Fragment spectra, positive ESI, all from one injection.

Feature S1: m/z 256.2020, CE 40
256.2023[100] (precursor); 58.0661[28] (C3H8N+); 99.0923[24] (C5H11N2+); 102.0919[24] (C5H12NO+); 153.1023[19] (C8H13N2O+); 96.0450[18] (C5H6NO+); 83.0499[16] (C5H7O+); 195.1492[15]; 238.1920[15] (C13H24N3O+ (H2O lost)); 196.1438[15]; 84.0815[15] (C5H10N+); 154.1227[14] (C9H16NO+); 112.0762[11] (C6H10NO+); 85.0767[8] (C4H9N2+); 86.0972[7] (C5H12N+); 138.0917[6] (C8H12NO+); 72.0817[6] (C4H10N+); 56.0505[6] (C3H6N+); 155.1181[5] (C8H15N2O+); 111.0924[3] (C6H11N2+); 167.1178[3] (C9H15N2O+ (C4H11NO lost)); 70.0660[3] (C4H8N+)
Level 4: C13H25N3O2 | [M+H]+. Observed at 3.8 min.

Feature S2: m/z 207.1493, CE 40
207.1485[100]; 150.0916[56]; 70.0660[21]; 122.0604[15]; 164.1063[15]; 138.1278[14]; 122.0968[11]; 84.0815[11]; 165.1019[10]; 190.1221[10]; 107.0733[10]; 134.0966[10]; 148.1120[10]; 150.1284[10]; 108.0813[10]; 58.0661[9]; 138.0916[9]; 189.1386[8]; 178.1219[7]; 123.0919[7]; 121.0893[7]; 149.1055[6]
Not annotated. Observed at 3.8 min.

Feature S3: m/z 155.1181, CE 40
155.1173[100] (precursor); 98.0970[87] (C6H12N+ (C2H3NO lost)); 137.1074[70] (C8H13N2+ (H2O lost)); 98.0606[36] (C5H8NO+ (C3H7N lost)); 58.0661[34] (C3H8N+ (C5H7NO lost)); 85.0767[26] (C4H9N2+ (C4H6O lost)); 56.0505[22] (C3H6N+ (C5H9NO lost)); 70.0660[18] (C4H8N+ (C4H7NO lost)); 83.0611[14] (C4H7N2+ (C4H8O lost)); 112.1124[13] (C7H14N+ (HNCO lost)); 99.0637[13]; 113.1077[12] (C6H13N2+ (C2H2O lost)); 138.0911[12]; 57.0583[9]; 84.0816[9] (C5H10N+ (C3H5NO lost)); 126.0916[9] (C7H12NO+ (CH3N lost)); 95.0861[8] (C7H11+ (CH4N2O lost)); 138.1275[7]; 96.0814[7] (C6H10N+ (C2H5NO lost)); 114.0999[7]; 59.0501[6] (C3H7O+ (C5H8N2 lost)); 113.0713[6] (C5H9N2O+ (C3H6 lost))
The ion is C8H15N2O+. Observed at 4.1 min.

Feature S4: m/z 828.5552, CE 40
184.0734[100] (C5H15NO4P+); 86.0971[32] (C5H12N+); 125.0001[22] (C2H6O4P+); 60.0817[6] (C3H10N+); 98.9847[5] (H4O4P+); 71.0737[4]; 104.1075[2]
Level 3: PC 40:9 | C48H78NO8P | [M+H]+. Observed at 4.2 min.

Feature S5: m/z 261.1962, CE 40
186.1152[100] (C12H14N2+•); 261.1966[62] (precursor); 201.1386[22]; 162.0914[15] (C10H12NO+ (C6H13N lost)); 160.0758[12] (C10H10NO+); 161.0838[6]; 134.0965[5]; 149.1057[5]; 185.1072[5]; 204.1011[5]; 161.1065[5]; 204.1529[4]; 160.1120[4] (C11H14N+); 188.1067[4]; 146.0600[4]; 148.1121[4]; 203.1177[4]; 132.0809[3]; 144.0805[3]; 177.1388[3]; 84.0814[3]; 146.0964[3]
The ion is C16H25N2O+. This ion alone may not settle the call. Observed at 4.2 min.

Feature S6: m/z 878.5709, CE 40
184.0734[100] (C5H15NO4P+); 86.0971[31] (C5H12N+); 125.0001[23] (C2H6O4P+); 98.9847[5] (H4O4P+); 71.0738[4]
PC 44:12, C52H80NO8P, [M+H]+; phosphatidylcholine by its class-specific fragments. Observed at 4.4 min.

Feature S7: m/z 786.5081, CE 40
645.4884[100]; 91.0549[41] (C7H7+); 79.0550[39] (C6H7+); 93.0705[32] (C7H9+); 67.0551[32] (C5H7+); 81.0706[24] (C6H9+); 105.0704[17] (C8H9+); 95.0861[17] (C7H11+); 107.0860[13] (C8H11+); 131.0857[13] (C10H11+); 117.0702[12] (C9H9+); 119.0859[11] (C9H11+); 121.1016[9] (C9H13+); 55.0552[7] (C4H7+); 69.0707[7] (C5H9+); 95.0498[6] (C6H7O+); 145.1013[6] (C11H13+); 133.1015[6] (C10H13+); 109.1017[6] (C8H13+); 129.0702[5] (C10H9+); 135.1170[4] (C10H15+); 65.0395[4]
PE 40:9, C45H72NO8P, [M+H]+; phosphatidylethanolamine by its class-specific fragments. Observed at 4.4 min.

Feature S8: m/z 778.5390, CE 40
184.0734[100] (C5H15NO4P+); 86.0971[32] (C5H12N+); 125.0001[22] (C2H6O4P+); 60.0818[6] (C3H10N+); 71.0738[5]; 98.9847[4] (H4O4P+); 104.1075[2]
Lipid: PC 36:6 (C44H76NO8P, [M+H]+). Observed at 4.5 min.

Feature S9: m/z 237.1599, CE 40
237.1607[100] (precursor); 195.1129[64] (C10H15N2O2+ (C3H6 lost)); 123.0921[32] (C7H11N2+); 111.0558[23] (C5H7N2O+); 70.0660[21] (C4H8N+); 94.0658[20] (C6H8N+); 177.1388[20] (C11H17N2+ (C2H4O2 lost)); 179.1179[16] (C10H15N2O+ (C3H6O lost)); 151.0866[14] (C8H11N2O+ (C5H10O lost)); 208.1449[13]; 177.1026[13] (C10H13N2O+ (C3H8O lost)); 122.0968[13]; 134.0966[13]; 135.0918[12]; 84.0815[11] (C5H10N+); 180.0892[11]; 163.0863[11]; 82.0658[10] (C5H8N+); 139.0867[10] (C7H11N2O+ (C6H10O lost)); 111.0922[9] (C6H11N2+); 151.1229[9] (C9H15N2+ (C4H6O2 lost)); 99.0926[9] (C5H11N2+)
The ion is C13H21N2O2+. This ion alone may not settle the call. Observed at 4.6 min.

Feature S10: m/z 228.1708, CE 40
228.1708[100] (precursor); 58.0661[23] (C3H8N+); 168.1128[11]; 74.0609[9] (C3H8NO+); 155.1180[6] (C8H15N2O+ (C3H7NO lost)); 112.0762[5] (C6H10NO+); 125.0712[5] (C6H9N2O+); 84.0815[5] (C5H10N+); 198.1601[4]; 168.1370[4]; 113.0715[4] (C5H9N2O+); 85.0768[3] (C4H9N2+); 167.1182[3] (C9H15N2O+ (C2H7NO lost)); 128.1074[3] (C7H14NO+); 59.0614[3] (C2H7N2+); 154.1229[3] (C9H16NO+ (C2H6N2O lost)); 70.0660[3] (C4H8N+); 199.1447[2] (C10H19N2O2+ (CH3N lost)); 124.0759[2] (C7H10NO+); 127.0868[2] (C6H11N2O+); 98.0970[2] (C6H12N+); 125.0965[2] (C8H13O+)
The ion is C11H22N3O2+. This ion alone may not settle the call. Observed at 4.6 min.

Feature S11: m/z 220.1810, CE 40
160.1121[100] (C11H14N+ (C2H8N2 lost)); 145.0887[66] (C10H11N+•); 220.1814[63] (precursor); 136.0759[37]; 163.1316[28]; 163.1221[24]; 160.0760[24]; 163.0862[15]; 175.1227[14]; 177.1381[14]; 144.0809[14]; 162.1276[14] (C11H16N+ (C2H6N2 lost)); 120.0812[11]; 134.0965[10]; 178.0857[9]; 122.0969[9]; 137.0836[8]; 146.0962[8]; 148.1118[7]; 164.0944[7]; 203.1539[7]; 94.0657[7] (C6H8N+)
The ion is C13H22N3+. This ion alone may not settle the call. Observed at 4.6 min.

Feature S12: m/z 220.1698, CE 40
160.1121[100] (C11H14N+ (C3H8O lost)); 145.0887[63] (C10H11N+•); 136.0759[35] (C8H10NO+ (C6H12 lost)); 163.1315[28]; 160.0759[23]; 163.1218[20]; 175.1226[15]; 162.1275[14]; 144.0808[12]; 163.0863[12]; 177.1382[11]; 120.0813[10]; 134.0966[9]; 178.0856[9]; 137.0837[8]; 164.0945[8]; 122.0968[7]; 85.0768[7]; 94.0657[7] (C6H8N+); 136.1122[7] (C9H14N+ (C5H8O lost)); 146.0963[6] (C10H12N+ (C4H10O lost)); 149.1069[6]
Ion C14H22NO+, likely [M+H]+ of C14H21NO; structure open. Observed at 4.6 min.

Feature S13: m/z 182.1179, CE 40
110.0969[100] (C7H12N+ (C3H4O2 lost)); 182.1179[86] (precursor); 58.0661[68] (C3H8N+); 165.1388[49]; 125.1077[47]; 164.1072[41] (C10H14NO+ (H2O lost)); 70.0660[37] (C4H8N+); 140.1071[35] (C8H14NO+ (C2H2O lost)); 83.0499[22] (C5H7O+ (C5H9NO lost)); 124.0761[21] (C7H10NO+ (C3H6O lost)); 96.0814[21] (C6H10N+ (C4H6O2 lost)); 56.0505[20] (C3H6N+); 84.0815[19] (C5H10N+ (C5H6O2 lost)); 82.0659[18] (C5H8N+); 153.1388[15]; 125.0966[14] (C8H13O+ (C2H3NO lost)); 122.0970[14]; 113.1078[13]; 108.0813[13] (C7H10N+ (C3H6O2 lost)); 124.1124[12] (C8H14N+ (C2H2O2 lost)); 73.0769[9]; 149.0837[9]
The ion is C10H16NO2+. Observed at 4.6 min.

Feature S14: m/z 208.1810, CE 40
151.1231[100] (C9H15N2+ (C3H7N lost)); 208.1816[56] (precursor); 165.1387[44] (C10H17N2+ (C2H5N lost)); 134.0966[26]; 148.1122[18] (C10H14N+ (C2H8N2 lost)); 84.0815[17] (C5H10N+); 122.0968[15]; 108.0814[13] (C7H10N+); 70.0660[11] (C4H8N+); 191.1544[11] (C12H19N2+ (NH3 lost)); 190.1221[9]; 110.0970[9] (C7H12N+ (C5H10N2 lost)); 149.1070[8]; 94.0658[8] (C6H8N+); 150.1277[8] (C10H16N+ (C2H6N2 lost)); 58.0661[8] (C3H8N+); 163.1229[7] (C10H15N2+ (C2H7N lost)); 123.0921[7] (C7H11N2+ (C5H11N lost)); 162.1280[6] (C11H16N+ (CH6N2 lost)); 150.0917[6]; 95.0610[5] (C5H7N2+); 109.0766[5] (C6H9N2+ (C6H13N lost))
The ion is C12H22N3+. Observed at 4.6 min.

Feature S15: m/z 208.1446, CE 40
151.1230[100] (C9H15N2+ (C2H3NO lost)); 165.1387[45] (C10H17N2+ (HNCO lost)); 208.1472[29] (precursor); 134.0966[29]; 148.1122[20] (C10H14N+ (CH4N2O lost)); 84.0815[18] (C5H10N+); 122.0968[17]; 108.0814[15] (C7H10N+); 70.0660[12] (C4H8N+); 110.0969[10] (C7H12N+ (C4H6N2O lost)); 191.1541[10]; 190.1223[10]; 149.1071[9]; 58.0661[9] (C3H8N+); 150.1279[8] (C10H16N+ (CH2N2O lost)); 94.0658[8] (C6H8N+); 163.1229[8] (C10H15N2+ (CH3NO lost)); 162.1279[7]; 123.0920[7] (C7H11N2+ (C4H7NO lost)); 150.0915[6] (C9H12NO+ (C2H6N2 lost)); 137.1074[6] (C8H13N2+ (C3H5NO lost)); 136.1124[5] (C9H14N+ (C2H4N2O lost))
The ion is C11H18N3O+. This ion alone may not settle the call. Observed at 4.6 min.

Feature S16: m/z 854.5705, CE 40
184.0734[100] (C5H15NO4P+); 86.0971[31] (C5H12N+); 125.0001[22] (C2H6O4P+); 60.0817[5] (C3H10N+); 98.9847[5] (H4O4P+); 71.0738[4]; 104.1075[2]
Fragments are those of a phosphatidylcholine. Mass fits PC 42:10, C50H80NO8P, as [M+H]+. Observed at 4.7 min.

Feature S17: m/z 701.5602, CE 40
184.0734[100] (C5H15NO4P+); 86.0971[30] (C5H12N+); 125.0001[21] (C2H6O4P+); 60.0817[6] (C3H10N+); 105.0704[4]; 98.9847[4]; 71.0738[4]; 401.3520[3]; 104.1075[3]; 131.0857[2]; 384.3267[2]
[M+H]+ of SM 34:2;O2, C39H77N2O6P (rule-based lipid annotation). Sum composition; the individual chains are not resolved. Observed at 4.7 min.

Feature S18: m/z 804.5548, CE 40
184.0734[100] (C5H15NO4P+); 86.0971[30] (C5H12N+); 125.0001[21] (C2H6O4P+); 60.0818[6] (C3H10N+); 98.9848[4]; 71.0738[4]
Fragments are those of a phosphatidylcholine. Mass fits PC 38:7, C46H78NO8P, as [M+H]+. Observed at 4.7 min.

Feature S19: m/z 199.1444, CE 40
199.1438[100] (precursor); 58.0661[34] (C3H8N+); 84.0815[29] (C5H10N+); 181.1331[26]; 127.1233[24] (C7H15N2+ (C3H4O2 lost)); 182.1541[22]; 141.1107[20]; 98.0971[16] (C6H12N+); 122.0968[16]; 74.0973[15] (C4H12N+); 86.0972[11] (C5H12N+); 140.1070[11] (C8H14NO+ (C2H5NO lost)); 126.1280[11] (C8H16N+ (C2H3NO2 lost)); 125.0965[10] (C8H13O+ (C2H6N2O lost)); 85.0768[10] (C4H9N2+); 70.0660[9] (C4H8N+); 100.0760[9] (C5H10NO+ (C5H9NO lost)); 157.0972[9] (C7H13N2O2+ (C3H6 lost)); 72.0816[8] (C4H10N+); 99.1000[7]; 55.0552[7] (C4H7+); 56.0505[6] (C3H6N+)
The ion is C10H19N2O2+. Observed at 4.8 min.

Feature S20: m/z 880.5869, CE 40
184.0734[100] (C5H15NO4P+); 86.0971[33] (C5H12N+); 125.0001[24] (C2H6O4P+); 98.9848[5] (H4O4P+); 71.0738[4]; 89.0604[2]; 104.1075[2]; 880.5842[2] (precursor)
Fragments are those of a phosphatidylcholine. Mass fits PC 44:11, C52H82NO8P, as [M+H]+. Observed at 4.8 min.

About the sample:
Organism or sample type: Mus musculus
MS platform: Thermo Q Exactive Plus Orbitrap
Sample: material: heart; time: 8 weeks post-surgery; genotype: hepatocyte-specific Fgf21 knockout (Alb-Cre); method: positive ion mode, reversed phase C18; treatment: transverse aortic constriction; chromatography: Reversed phase; ACQUITY UPLC CSH C18 (100 x 2.1mm,1.7um)
Data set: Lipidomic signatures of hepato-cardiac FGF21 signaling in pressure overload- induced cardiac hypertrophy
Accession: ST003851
